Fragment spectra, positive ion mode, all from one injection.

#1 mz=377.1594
m/z 85.0653 height 3
m/z 92.0260 height 4
m/z 97.0649 height 5 id C6H9O+
m/z 181.0870 height 6
m/z 205.0864 height 4
m/z 219.1017 height 9 id C13H15O3+
m/z 229.0863 height 5 id C14H13O3+
m/z 233.0810 height 3
m/z 233.1168 height 9 id C14H17O3+
m/z 243.1011 height 6 id C15H15O3+
m/z 245.1185 height 3
m/z 247.0966 height 23 id C14H15O4+
m/z 255.1381 height 4
m/z 257.1533 height 7 id C17H21O2+
m/z 261.1124 height 13 id C15H17O4+
m/z 273.1486 height 14 id C17H21O3+
m/z 275.1643 height 13 id C17H23O3+
m/z 285.1488 height 31 id C18H21O3+ (loss of C2H4O4)
m/z 303.1589 height 44 id C18H23O4+ (loss of C2H2O3)
m/z 313.1436 height 3
m/z 331.1539 height 100 id C19H23O5+ (loss of CH2O2)
m/z 377.1595 height 48 id C20H25O7+ precursor
What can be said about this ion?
The ion is C20H25O7+. (p = 1.00).

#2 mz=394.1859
m/z 85.0653 height 4
m/z 92.0266 height 5
m/z 219.1022 height 9 id C13H15O3+
m/z 229.0862 height 4 id C14H13O3+
m/z 233.1174 height 8 id C14H17O3+
m/z 243.1031 height 4
m/z 245.1172 height 4 id C15H17O3+
m/z 247.0959 height 19 id C14H15O4+
m/z 257.1532 height 6 id C17H21O2+
m/z 261.1128 height 11 id C15H17O4+
m/z 273.1483 height 12 id C17H21O3+
m/z 275.1647 height 10 id C17H23O3+
m/z 285.1479 height 26 id C18H21O3+
m/z 303.1589 height 47 id C18H23O4+ (loss of C2H5NO3)
m/z 331.1538 height 100 id C19H23O5+ (loss of CH5NO2)
m/z 377.1593 height 87 id C20H25O7+ (loss of NH3)
m/z 394.1869 height 9 id C20H28NO7+ precursor
Which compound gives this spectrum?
The ion is C20H28NO7+. (p = 1.00).

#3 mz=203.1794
m/z 81.0704 height 13 id C6H9+
m/z 84.9602 height 27
m/z 92.0297 height 3
m/z 93.0703 height 8 id C7H9+
m/z 95.0858 height 29 id C7H11+
m/z 102.9704 height 4
m/z 105.0700 height 12 id C8H9+ (loss of C7H14)
m/z 107.0857 height 18 id C8H11+ (loss of C7H12)
m/z 109.1013 height 20 id C8H13+ (loss of C7H10)
m/z 119.0856 height 13 id C9H11+ (loss of C6H12)
m/z 121.1011 height 10 id C9H13+ (loss of C6H10)
m/z 123.1169 height 5 id C9H15+ (loss of C6H8)
m/z 133.1012 height 12 id C10H13+ (loss of C5H10)
m/z 135.1167 height 4 id C10H15+ (loss of C5H8)
m/z 147.1169 height 21 id C11H15+ (loss of C4H8)
m/z 161.1326 height 11 id C12H17+ (loss of C3H6)
m/z 175.1480 height 6 id C13H19+ (loss of C2H4)
m/z 180.9840 height 21
m/z 198.9954 height 6
m/z 203.1795 height 100 id C15H23+ precursor
Best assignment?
The ion is C15H23+. (p = 1.00).

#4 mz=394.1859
m/z 181.0858 height 4 id C10H13O3+
m/z 219.1017 height 6 id C13H15O3+
m/z 233.1165 height 5 id C14H17O3+
m/z 243.1013 height 4
m/z 247.0965 height 14 id C14H15O4+
m/z 257.1543 height 6 id C17H21O2+
m/z 261.1119 height 10 id C15H17O4+
m/z 273.1480 height 13 id C17H21O3+
m/z 275.1643 height 10 id C17H23O3+
m/z 285.1483 height 20 id C18H21O3+
m/z 303.1589 height 42 id C18H23O4+ (loss of C2H5NO3)
m/z 331.1539 height 100 id C19H23O5+ (loss of CH5NO2)
m/z 377.1595 height 96 id C20H25O7+ (loss of NH3)
m/z 394.1856 height 8 id C20H28NO7+ precursor
What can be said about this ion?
The ion is C20H28NO7+. (p = 1.00).

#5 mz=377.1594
m/z 69.0705 height 5 id C5H9+
m/z 85.0651 height 5 id C5H9O+
m/z 97.0650 height 4
m/z 181.0862 height 7 id C10H13O3+
m/z 205.0862 height 6 id C12H13O3+
m/z 219.1017 height 11 id C13H15O3+
m/z 229.0871 height 3
m/z 231.1019 height 3
m/z 233.0810 height 3
m/z 233.1173 height 8 id C14H17O3+
m/z 243.1016 height 6 id C15H15O3+
m/z 245.1177 height 6 id C15H17O3+
m/z 247.0965 height 23 id C14H15O4+
m/z 255.1382 height 5 id C17H19O2+
m/z 257.1532 height 11 id C17H21O2+
m/z 261.1120 height 14 id C15H17O4+
m/z 273.1482 height 17 id C17H21O3+
m/z 275.1641 height 14 id C17H23O3+
m/z 285.1483 height 29 id C18H21O3+ (loss of C2H4O4)
m/z 303.1591 height 44 id C18H23O4+ (loss of C2H2O3)
m/z 331.1540 height 100 id C19H23O5+ (loss of CH2O2)
m/z 377.1595 height 48 id C20H25O7+ precursor
Annotation?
The ion is C20H25O7+. (p = 1.00).

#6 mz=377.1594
m/z 69.0705 height 5 id C5H9+
m/z 95.0858 height 4
m/z 97.0652 height 6 id C6H9O+
m/z 181.0859 height 7 id C10H13O3+
m/z 205.0855 height 5 id C12H13O3+
m/z 219.1015 height 12 id C13H15O3+
m/z 229.0867 height 6 id C14H13O3+
m/z 233.1174 height 10 id C14H17O3+
m/z 243.1017 height 4 id C15H15O3+
m/z 245.1180 height 4 id C15H17O3+
m/z 247.0964 height 26 id C14H15O4+
m/z 255.1367 height 5
m/z 257.1534 height 10 id C17H21O2+
m/z 261.1117 height 15 id C15H17O4+
m/z 273.1484 height 17 id C17H21O3+
m/z 275.1640 height 15 id C17H23O3+
m/z 285.1482 height 30 id C18H21O3+ (loss of C2H4O4)
m/z 303.1588 height 45 id C18H23O4+ (loss of C2H2O3)
m/z 331.1538 height 100 id C19H23O5+ (loss of CH2O2)
m/z 377.1594 height 43 id C20H25O7+ precursor
What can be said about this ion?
The ion is C20H25O7+. (p = 1.00).

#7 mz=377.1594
m/z 69.0704 height 6 id C5H9+
m/z 92.0269 height 5
m/z 97.0649 height 5 id C6H9O+
m/z 181.0860 height 5 id C10H13O3+
m/z 219.1011 height 12 id C13H15O3+
m/z 229.0855 height 4
m/z 233.0812 height 4
m/z 233.1159 height 9
m/z 243.1010 height 6 id C15H15O3+
m/z 245.1169 height 5 id C15H17O3+
m/z 247.0961 height 25 id C14H15O4+
m/z 257.1523 height 9
m/z 261.1116 height 13 id C15H17O4+
m/z 273.1477 height 17 id C17H21O3+
m/z 275.1637 height 14 id C17H23O3+
m/z 285.1482 height 29 id C18H21O3+ (loss of C2H4O4)
m/z 289.1066 height 4
m/z 303.1585 height 42 id C18H23O4+ (loss of C2H2O3)
m/z 331.1129 height 4
m/z 331.1534 height 100 id C19H23O5+ (loss of CH2O2)
m/z 336.1276 height 29
m/z 377.1588 height 45 id C20H25O7+ precursor
Identity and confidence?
The ion is C20H25O7+. (p = 1.00).

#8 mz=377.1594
m/z 69.0704 height 5 id C5H9+
m/z 85.0652 height 5 id C5H9O+
m/z 97.0651 height 7 id C6H9O+
m/z 181.0857 height 8 id C10H13O3+
m/z 205.0868 height 5 id C12H13O3+
m/z 219.1016 height 12 id C13H15O3+
m/z 229.0864 height 7 id C14H13O3+
m/z 231.1019 height 3
m/z 233.0806 height 3
m/z 233.1167 height 9 id C14H17O3+
m/z 243.1011 height 6 id C15H15O3+
m/z 245.1174 height 5 id C15H17O3+
m/z 247.0965 height 27 id C14H15O4+
m/z 255.1381 height 5 id C17H19O2+
m/z 257.1534 height 9 id C17H21O2+
m/z 261.1123 height 13 id C15H17O4+
m/z 273.1487 height 16 id C17H21O3+
m/z 275.1640 height 17 id C17H23O3+
m/z 285.1484 height 31 id C18H21O3+ (loss of C2H4O4)
m/z 303.1590 height 49 id C18H23O4+ (loss of C2H2O3)
m/z 331.1539 height 100 id C19H23O5+ (loss of CH2O2)
m/z 377.1592 height 40 id C20H25O7+ precursor
What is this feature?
The ion is C20H25O7+. (p = 1.00).

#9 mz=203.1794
m/z 67.0547 height 3 id C5H7+
m/z 69.0704 height 2 id C5H9+
m/z 79.0546 height 2 id C6H7+
m/z 81.0703 height 9 id C6H9+
m/z 84.9601 height 9
m/z 91.0544 height 2 id C7H7+
m/z 92.0282 height 2
m/z 93.0702 height 8 id C7H9+
m/z 95.0858 height 26 id C7H11+
m/z 102.9701 height 2
m/z 105.0700 height 11 id C8H9+ (loss of C7H14)
m/z 107.0856 height 15 id C8H11+ (loss of C7H12)
m/z 109.1012 height 18 id C8H13+ (loss of C7H10)
m/z 119.0855 height 10 id C9H11+ (loss of C6H12)
m/z 121.1011 height 9 id C9H13+ (loss of C6H10)
m/z 123.1168 height 4 id C9H15+ (loss of C6H8)
m/z 133.1012 height 10 id C10H13+ (loss of C5H10)
m/z 147.1169 height 19 id C11H15+ (loss of C4H8)
m/z 161.1325 height 10 id C12H17+ (loss of C3H6)
m/z 175.1480 height 6 id C13H19+ (loss of C2H4)
m/z 180.9840 height 6
m/z 203.1794 height 100 id C15H23+ precursor
Annotation?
The ion is C15H23+. (p = 1.00).

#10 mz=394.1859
m/z 247.0963 height 23 id C14H15O4+
m/z 261.1116 height 11 id C15H17O4+
m/z 273.1483 height 14 id C17H21O3+
m/z 275.1638 height 7 id C17H23O3+
m/z 285.1480 height 22 id C18H21O3+
m/z 303.1582 height 46 id C18H23O4+ (loss of C2H5NO3)
m/z 331.1533 height 100 id C19H23O5+ (loss of CH5NO2)
m/z 377.1587 height 99 id C20H25O7+ (loss of NH3)
m/z 394.1858 height 13 id C20H28NO7+ precursor
Which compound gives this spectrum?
The ion is C20H28NO7+. (p = 1.00).

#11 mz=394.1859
m/z 92.0290 height 19
m/z 247.0974 height 16 id C14H15O4+
m/z 275.1646 height 19 id C17H23O3+
m/z 285.1484 height 27 id C18H21O3+
m/z 303.1599 height 46 id C18H23O4+ (loss of C2H5NO3)
m/z 331.1539 height 92 id C19H23O5+ (loss of CH5NO2)
m/z 377.1596 height 100 id C20H25O7+ (loss of NH3)
Which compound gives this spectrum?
Likely formula C20H24O7 ([M+NH4]+, ion C20H28NO7+). (p = 0.97).
Possible structures for C20H24O7 [M+NH4]+ (probability): CC(C)c1c(O)c2c3c(c1O)C(=O)CC(C(C)(C)C(=O)O)C3(C)CC(=O)O2, p=0.41; none of these, p=0.59

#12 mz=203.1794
m/z 55.0550 height 1 id C4H7+
m/z 67.0550 height 4 id C5H7+
m/z 69.0705 height 3 id C5H9+
m/z 79.0546 height 1 id C6H7+
m/z 81.0704 height 9 id C6H9+
m/z 84.9601 height 3
m/z 91.0546 height 2 id C7H7+
m/z 93.0702 height 8 id C7H9+
m/z 95.0858 height 23 id C7H11+
m/z 105.0700 height 11 id C8H9+ (loss of C7H14)
m/z 107.0856 height 15 id C8H11+ (loss of C7H12)
m/z 109.1012 height 21 id C8H13+ (loss of C7H10)
m/z 119.0855 height 10 id C9H11+ (loss of C6H12)
m/z 121.1010 height 10 id C9H13+ (loss of C6H10)
m/z 123.1168 height 5 id C9H15+ (loss of C6H8)
m/z 133.1012 height 10 id C10H13+ (loss of C5H10)
m/z 135.1166 height 1 id C10H15+ (loss of C5H8)
m/z 147.1168 height 21 id C11H15+ (loss of C4H8)
m/z 161.1325 height 10 id C12H17+ (loss of C3H6)
m/z 175.1483 height 7 id C13H19+ (loss of C2H4)
m/z 180.9843 height 2
m/z 203.1795 height 100 id C15H23+ precursor
Identity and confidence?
The ion is C15H23+. (p = 1.00).

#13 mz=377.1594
m/z 69.0705 height 5 id C5H9+
m/z 85.0653 height 4
m/z 97.0650 height 5 id C6H9O+
m/z 177.0547 height 4
m/z 181.0860 height 7 id C10H13O3+
m/z 205.0858 height 4
m/z 219.1016 height 10 id C13H15O3+
m/z 229.0856 height 4 id C14H13O3+
m/z 233.1173 height 11 id C14H17O3+
m/z 243.1015 height 5 id C15H15O3+
m/z 245.1174 height 5 id C15H17O3+
m/z 247.0964 height 24 id C14H15O4+
m/z 257.1544 height 10 id C17H21O2+
m/z 261.1123 height 12 id C15H17O4+
m/z 273.1488 height 14 id C17H21O3+
m/z 275.1642 height 13 id C17H23O3+
m/z 285.1485 height 27 id C18H21O3+ (loss of C2H4O4)
m/z 289.1069 height 7 id C16H17O5+ (loss of C4H8O2)
m/z 303.1590 height 41 id C18H23O4+ (loss of C2H2O3)
m/z 331.1541 height 100 id C19H23O5+ (loss of CH2O2)
m/z 336.1293 height 10
m/z 377.1595 height 45 id C20H25O7+ precursor
Annotation?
The ion is C20H25O7+. (p = 1.00).

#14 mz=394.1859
m/z 85.0652 height 3
m/z 92.0287 height 5
m/z 97.0651 height 4
m/z 181.0859 height 4
m/z 219.1009 height 7 id C13H15O3+
m/z 231.1018 height 3
m/z 233.1172 height 8 id C14H17O3+
m/z 243.1020 height 5 id C15H15O3+
m/z 247.0963 height 17 id C14H15O4+
m/z 257.1541 height 5 id C17H21O2+
m/z 261.1119 height 10 id C15H17O4+
m/z 273.1479 height 12 id C17H21O3+
m/z 275.1640 height 10 id C17H23O3+
m/z 285.1484 height 25 id C18H21O3+
m/z 303.1591 height 52 id C18H23O4+ (loss of C2H5NO3)
m/z 331.1539 height 100 id C19H23O5+ (loss of CH5NO2)
m/z 377.1593 height 91 id C20H25O7+ (loss of NH3)
m/z 377.2079 height 3
m/z 394.1849 height 11 id C20H28NO7+ precursor
What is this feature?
The ion is C20H28NO7+. (p = 1.00).

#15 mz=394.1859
m/z 85.0652 height 3
m/z 181.0860 height 4 id C10H13O3+
m/z 219.1016 height 8 id C13H15O3+
m/z 229.0852 height 3
m/z 233.1169 height 9 id C14H17O3+
m/z 243.1016 height 5 id C15H15O3+
m/z 245.1167 height 4
m/z 247.0965 height 18 id C14H15O4+
m/z 257.1534 height 8 id C17H21O2+
m/z 261.1120 height 13 id C15H17O4+
m/z 273.1485 height 14 id C17H21O3+
m/z 275.1639 height 12 id C17H23O3+
m/z 285.1484 height 25 id C18H21O3+
m/z 303.1590 height 46 id C18H23O4+ (loss of C2H5NO3)
m/z 331.1539 height 95 id C19H23O5+ (loss of CH5NO2)
m/z 377.1594 height 100 id C20H25O7+ (loss of NH3)
m/z 394.1857 height 9 id C20H28NO7+ precursor
What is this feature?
The ion is C20H28NO7+. (p = 1.00).

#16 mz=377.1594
m/z 233.1174 height 16 id C14H17O3+
m/z 247.0964 height 16 id C14H15O4+
m/z 261.1123 height 16 id C15H17O4+
m/z 273.1475 height 14
m/z 275.1638 height 15 id C17H23O3+
m/z 285.1486 height 31 id C18H21O3+ (loss of C2H4O4)
m/z 303.1590 height 50 id C18H23O4+ (loss of C2H2O3)
m/z 331.1540 height 100 id C19H23O5+ (loss of CH2O2)
m/z 377.1577 height 36 id C20H25O7+ precursor
Identity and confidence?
The ion is C20H25O7+. (p = 1.00).

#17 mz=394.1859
m/z 92.0279 height 6
m/z 181.0856 height 4 id C10H13O3+
m/z 219.1019 height 6 id C13H15O3+
m/z 233.1171 height 7 id C14H17O3+
m/z 243.1012 height 3
m/z 247.0965 height 18 id C14H15O4+
m/z 257.1536 height 7 id C17H21O2+
m/z 261.1125 height 10 id C15H17O4+
m/z 273.1483 height 13 id C17H21O3+
m/z 275.1638 height 13 id C17H23O3+
m/z 285.1486 height 23 id C18H21O3+
m/z 303.1589 height 43 id C18H23O4+ (loss of C2H5NO3)
m/z 331.1541 height 98 id C19H23O5+ (loss of CH5NO2)
m/z 377.1594 height 100 id C20H25O7+ (loss of NH3)
m/z 394.1875 height 7 id C20H28NO7+ precursor
What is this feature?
The ion is C20H28NO7+. (p = 1.00).

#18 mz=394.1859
m/z 92.0280 height 4
m/z 181.0861 height 3
m/z 219.1023 height 7 id C13H15O3+
m/z 229.0858 height 4 id C14H13O3+
m/z 233.1183 height 7
m/z 247.0966 height 16 id C14H15O4+
m/z 257.1532 height 5 id C17H21O2+
m/z 261.1121 height 11 id C15H17O4+
m/z 273.1481 height 14 id C17H21O3+
m/z 275.1645 height 10 id C17H23O3+
m/z 285.1483 height 21 id C18H21O3+
m/z 303.1593 height 38 id C18H23O4+ (loss of C2H5NO3)
m/z 331.1541 height 83 id C19H23O5+ (loss of CH5NO2)
m/z 377.1595 height 100 id C20H25O7+ (loss of NH3)
m/z 394.1874 height 8 id C20H28NO7+ precursor
Identity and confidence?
The ion is C20H28NO7+. (p = 1.00).

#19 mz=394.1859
m/z 181.0858 height 4
m/z 205.0857 height 3
m/z 219.1017 height 7 id C13H15O3+
m/z 229.0858 height 3
m/z 233.1168 height 8 id C14H17O3+
m/z 245.1173 height 4
m/z 247.0966 height 17 id C14H15O4+
m/z 257.1531 height 5 id C17H21O2+
m/z 261.1124 height 10 id C15H17O4+
m/z 273.1483 height 12 id C17H21O3+
m/z 275.1642 height 11 id C17H23O3+
m/z 285.1484 height 23 id C18H21O3+
m/z 303.1591 height 44 id C18H23O4+ (loss of C2H5NO3)
m/z 331.1540 height 92 id C19H23O5+ (loss of CH5NO2)
m/z 377.1595 height 100 id C20H25O7+ (loss of NH3)
m/z 394.1867 height 8 id C20H28NO7+ precursor
Identity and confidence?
The ion is C20H28NO7+. (p = 1.00).

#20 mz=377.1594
m/z 69.0703 height 5 id C5H9+
m/z 85.0651 height 4
m/z 97.0649 height 5 id C6H9O+
m/z 181.0858 height 6 id C10H13O3+
m/z 205.0861 height 5 id C12H13O3+
m/z 219.1011 height 13 id C13H15O3+
m/z 229.0863 height 4 id C14H13O3+
m/z 233.1173 height 9 id C14H17O3+
m/z 243.1025 height 6 id C15H15O3+
m/z 245.1170 height 5 id C15H17O3+
m/z 247.0963 height 23 id C14H15O4+
m/z 255.1379 height 4 id C17H19O2+
m/z 257.1532 height 9 id C17H21O2+
m/z 261.1119 height 13 id C15H17O4+
m/z 273.1480 height 16 id C17H21O3+
m/z 275.1640 height 12 id C17H23O3+
m/z 285.1485 height 25 id C18H21O3+ (loss of C2H4O4)
m/z 303.1589 height 47 id C18H23O4+ (loss of C2H2O3)
m/z 331.1538 height 100 id C19H23O5+ (loss of CH2O2)
m/z 377.1593 height 43 id C20H25O7+ precursor
Identity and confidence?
The ion is C20H25O7+. (p = 1.00).

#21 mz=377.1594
m/z 69.0705 height 4 id C5H9+
m/z 85.0652 height 4
m/z 97.0650 height 5 id C6H9O+
m/z 181.0861 height 6 id C10H13O3+
m/z 205.0860 height 3
m/z 219.1016 height 10 id C13H15O3+
m/z 229.0862 height 4
m/z 231.1018 height 3
m/z 233.1170 height 10 id C14H17O3+
m/z 243.1012 height 5 id C15H15O3+
m/z 245.1174 height 4 id C15H17O3+
m/z 247.0965 height 23 id C14H15O4+
m/z 255.1376 height 4
m/z 257.1532 height 8 id C17H21O2+
m/z 261.1122 height 12 id C15H17O4+
m/z 273.1485 height 15 id C17H21O3+
m/z 275.1641 height 13 id C17H23O3+
m/z 285.1483 height 28 id C18H21O3+ (loss of C2H4O4)
m/z 303.1589 height 41 id C18H23O4+ (loss of C2H2O3)
m/z 331.1540 height 100 id C19H23O5+ (loss of CH2O2)
m/z 377.1594 height 45 id C20H25O7+ precursor
What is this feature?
The ion is C20H25O7+. (p = 1.00).

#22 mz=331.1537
m/z 69.0704 height 15 id C5H9+
m/z 79.0218 height 8
m/z 92.0278 height 7
m/z 98.9843 height 8
m/z 107.0860 height 7 id C8H11+
m/z 109.1011 height 24 id C8H13+
m/z 151.1120 height 9 id C10H15O+
m/z 163.0389 height 71 id C9H7O3+
m/z 181.0857 height 7 id C10H13O3+
m/z 215.1064 height 10 id C14H15O2+
m/z 219.1026 height 8 id C13H15O3+
m/z 243.1013 height 11 id C15H15O3+ (loss of C4H8O2)
m/z 247.0969 height 29 id C14H15O4+ (loss of C5H8O)
m/z 261.1121 height 9 id C15H17O4+ (loss of C4H6O)
m/z 273.1484 height 11 id C17H21O3+ (loss of C2H2O2)
m/z 275.1635 height 10 id C17H23O3+ (loss of C2O2)
m/z 285.1488 height 26 id C18H21O3+ (loss of CH2O2)
m/z 303.1585 height 40 id C18H23O4+ (loss of CO)
m/z 314.1477 height 7
m/z 331.1542 height 100 id C19H23O5+ precursor
What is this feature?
The ion is C19H23O5+. (p = 0.99).

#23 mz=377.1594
m/z 92.0256 height 10 id C6H4O+•
m/z 219.1012 height 11 id C13H15O3+
m/z 247.0962 height 32 id C14H15O4+
m/z 257.1534 height 10 id C17H21O2+
m/z 261.1120 height 19 id C15H17O4+
m/z 273.1485 height 18 id C17H21O3+
m/z 275.1644 height 12 id C17H23O3+
m/z 285.1485 height 35 id C18H21O3+ (loss of C2H4O4)
m/z 303.1590 height 51 id C18H23O4+ (loss of C2H2O3)
m/z 331.1537 height 100 id C19H23O5+ (loss of CH2O2)
m/z 336.1291 height 17
m/z 377.1580 height 44 id C20H25O7+ precursor
Annotation?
The ion is C20H25O7+. (p = 1.00).

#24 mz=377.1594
m/z 69.0706 height 4
m/z 85.0653 height 5 id C5H9O+
m/z 97.0651 height 4 id C6H9O+
m/z 181.0858 height 7 id C10H13O3+
m/z 205.0861 height 5 id C12H13O3+
m/z 219.1017 height 11 id C13H15O3+
m/z 225.0908 height 3
m/z 229.0855 height 7 id C14H13O3+
m/z 233.1170 height 9 id C14H17O3+
m/z 243.1019 height 5 id C15H15O3+
m/z 245.1183 height 4
m/z 247.0966 height 22 id C14H15O4+
m/z 255.1383 height 5 id C17H19O2+
m/z 257.1541 height 9 id C17H21O2+
m/z 261.1119 height 14 id C15H17O4+
m/z 273.1480 height 16 id C17H21O3+
m/z 275.1640 height 16 id C17H23O3+
m/z 285.1483 height 26 id C18H21O3+ (loss of C2H4O4)
m/z 289.1069 height 5 id C16H17O5+ (loss of C4H8O2)
m/z 303.1592 height 45 id C18H23O4+ (loss of C2H2O3)
m/z 331.1540 height 100 id C19H23O5+ (loss of CH2O2)
m/z 377.1596 height 40 id C20H25O7+ precursor
What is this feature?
The ion is C20H25O7+. (p = 1.00).

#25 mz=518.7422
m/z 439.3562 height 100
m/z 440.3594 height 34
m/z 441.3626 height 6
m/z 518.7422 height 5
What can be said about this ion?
No annotation.
